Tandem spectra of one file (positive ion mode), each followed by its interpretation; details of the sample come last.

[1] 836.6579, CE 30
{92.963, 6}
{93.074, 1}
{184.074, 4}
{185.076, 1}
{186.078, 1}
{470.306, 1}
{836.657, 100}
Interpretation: Unknown. tR 17.4 min.

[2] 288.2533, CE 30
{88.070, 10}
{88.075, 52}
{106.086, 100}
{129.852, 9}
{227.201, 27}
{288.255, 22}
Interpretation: Lauryl diethanolamide, CCCCCCCCCCCC(=O)N(CCO)CCO or a close isomer (C16H33NO3, [M+H]+). tR 17.4 min.
Candidates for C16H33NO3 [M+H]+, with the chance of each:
  Lauryl diethanolamide, CCCCCCCCCCCC(=O)N(CCO)CCO: 0.16
  something else: 0.84
Peak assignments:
  88.075 = C4H10NO+
  106.086 = C4H12NO2+ (loss of C12H22O)
  227.201 = C14H27O2+ (loss of C2H7NO)
  288.255 = C16H34NO3+ (precursor)

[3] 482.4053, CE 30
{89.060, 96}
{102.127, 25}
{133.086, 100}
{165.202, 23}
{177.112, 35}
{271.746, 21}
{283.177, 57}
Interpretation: The ion is C25H56NO7+. tR 17.3 min.

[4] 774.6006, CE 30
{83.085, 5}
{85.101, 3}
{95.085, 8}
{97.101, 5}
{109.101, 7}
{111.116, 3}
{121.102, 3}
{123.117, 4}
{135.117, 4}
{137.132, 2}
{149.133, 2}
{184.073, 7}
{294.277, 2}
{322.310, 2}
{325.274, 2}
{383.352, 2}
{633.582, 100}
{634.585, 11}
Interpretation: The ion is C43H85NO8P+. tR 17.4 min.
Peak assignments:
  83.085 = C6H11+
  95.085 = C7H11+
  97.101 = C7H13+
  109.101 = C8H13+
  184.073 = C5H15NO4P+
  633.582 = C41H77O4+ (loss of C2H8NO4P)

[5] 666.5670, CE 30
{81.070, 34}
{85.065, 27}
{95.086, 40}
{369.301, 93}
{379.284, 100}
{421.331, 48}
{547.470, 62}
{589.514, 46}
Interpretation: Best ion formula, uncertain: C40H76NO6+. tR 17.4 min.
Peak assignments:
  81.070 = C6H9+
  85.065 = C5H9O+
  95.086 = C7H11+
  379.284 = C23H39O4+
  421.331 = C26H45O4+
  547.470 = C35H63O4+ (loss of C5H13NO2)

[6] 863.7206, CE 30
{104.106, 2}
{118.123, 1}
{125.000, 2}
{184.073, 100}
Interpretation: The ion is C48H100N2O8P+. tR 17.4 min.
Peak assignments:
  184.073 = C5H15NO4P+

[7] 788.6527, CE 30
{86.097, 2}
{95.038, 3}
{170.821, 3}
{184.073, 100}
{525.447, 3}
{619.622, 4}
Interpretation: Lipid: PC O-37:1 (C45H90NO7P, [M+H]+). Sum composition; the individual chains are not resolved. tR 17.4 min.
Peak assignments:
  184.073 = C5H15NO4P+

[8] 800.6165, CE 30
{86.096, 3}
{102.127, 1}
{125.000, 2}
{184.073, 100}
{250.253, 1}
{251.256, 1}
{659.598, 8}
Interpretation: The ion is C45H87NO8P+. tR 17.4 min.
Peak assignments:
  184.073 = C5H15NO4P+
  659.598 = C43H79O4+ (loss of C2H8NO4P)

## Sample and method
Species: Caenorhabditis elegans
Mass spectrometer: Thermo Orbitrap ID-X Tribrid
Sample: genotype: wild type; method: positive mode lipidomics, C18; material: whole worms (day 1 adults); time: day 1 adult; medium: NGM plates with OP50, 51 mM NaCl; sample source: C.Elegans tissue
Dataset: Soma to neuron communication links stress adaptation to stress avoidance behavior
